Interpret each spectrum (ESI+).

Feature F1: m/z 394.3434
{394.3436, 725} C23H44N3O2+ precursor;{377.3165, 41} C23H41N2O2+ loss of NH3;{278.2484, 95} C18H32NO+;{253.1956, 51};{101.0792, 44};{100.0759, 999} C5H10NO+;{72.0812, 59} C4H10N+
Annotation: Ion C23H44N3O2+, likely [M+H]+ of C23H43N3O2; structure open. RT = 243 s.
Structure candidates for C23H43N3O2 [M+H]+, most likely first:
  CCCCCC=CCC=CCCCC(=O)NCCCCNCCCNC(C)=O (in silico), p=15%
  none of these, p=85%

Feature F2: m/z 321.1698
{303.1594, 591} C18H23O4+ loss of H2O;{285.1493, 356} C18H21O3+ loss of 2 H2O;{275.1645, 329} C17H23O3+ loss of CH2O2;{205.0862, 626} C12H13O3+;{199.1696, 313};{167.0705, 999} C9H11O3+;{165.0549, 563} C9H9O3+;{125.0963, 182} C8H13O+;{121.1014, 222};{119.0858, 162} C9H11+;{111.0808, 177} C7H11O+;{109.1013, 318} C8H13+;{107.0856, 240} C8H11+;{97.1013, 158} C7H13+;{95.0857, 290} C7H11+;{93.0700, 206} C7H9+;{81.0702, 276} C6H9+;{69.0704, 178} C5H9+
Annotation: Ion formula C18H25O5+; adduct and structure open. RT = 246 s

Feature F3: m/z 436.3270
{277.2166, 681};{203.1279, 495} C10H19O4+;{189.1277, 668} C13H17O+;{187.1332, 999} C10H19O3+;{177.1277, 472} C12H17O+;{173.1175, 904} C9H17O3+;{159.1171, 558} C12H15+;{155.1070, 799} C9H15O2+;{149.1328, 439} C11H17+;{149.0963, 622} C10H13O+;{125.0964, 469} C8H13O+;{109.1014, 868} C8H13+;{107.0857, 474} C8H11+;{95.0857, 527} C7H11+;{93.0700, 536} C7H9+;{81.0702, 834} C6H9+;{70.0655, 472};{67.0547, 625} C5H7+
Annotation: Ion formula C22H46NO7+; adduct and structure open. RT = 248 s

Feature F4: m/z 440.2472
{243.2112, 611} C18H27+;{189.1277, 427} C13H17O+;{184.0736, 958} C9H12O4+•;{177.0548, 191} C10H9O3+;{151.0757, 203} C9H11O2+;{149.0964, 757} C10H13O+;{147.1172, 155} C11H15+;{135.1171, 167} C10H15+;{133.1014, 127} C10H13+;{121.1014, 174};{109.1014, 171} C8H13+;{107.0857, 159} C8H11+;{104.1072, 999} C5H14NO+;{95.0857, 203} C7H11+;{93.0701, 200} C7H9+;{86.0966, 170} C5H12N+;{85.0286, 153} C4H5O2+;{81.0702, 230} C6H9+
Annotation: Formula only (level 4): ion C23H38NO5S+; adduct uncertain. RT = 249 s

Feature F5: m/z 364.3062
{297.2428, 248} C18H33O3+ loss of CH9NO2;{280.2356, 222};{279.2322, 999} C18H31O2+ loss of CH11NO3;{261.2216, 275} C18H29O+;{243.2111, 127};{161.1327, 89} C12H17+;{147.1171, 98} C11H15+;{137.1327, 97} C10H17+;{135.1170, 113} C10H15+;{133.1014, 78} C10H13+;{123.1170, 193} C9H15+;{121.1013, 152};{109.1014, 310} C8H13+;{107.0857, 98} C8H11+;{95.0857, 440} C7H11+;{81.0701, 405} C6H9+;{69.0703, 100} C5H9+;{67.0547, 202} C5H7+
Annotation: Ion C19H42NO5+, likely [M+NH4]+ of C19H38O5; structure open. Likely class: Fatty Acyls. RT = 252 s

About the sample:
Sample origin: Mus musculus
Acquired on: Q Exactive
Preparation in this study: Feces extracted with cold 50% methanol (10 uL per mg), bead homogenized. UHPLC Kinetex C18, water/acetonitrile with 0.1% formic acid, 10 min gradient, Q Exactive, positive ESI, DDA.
Method: C18 positive mode DDA Q Exactive
Material: feces
Study: Maternal Infant Mouse Antibiotics
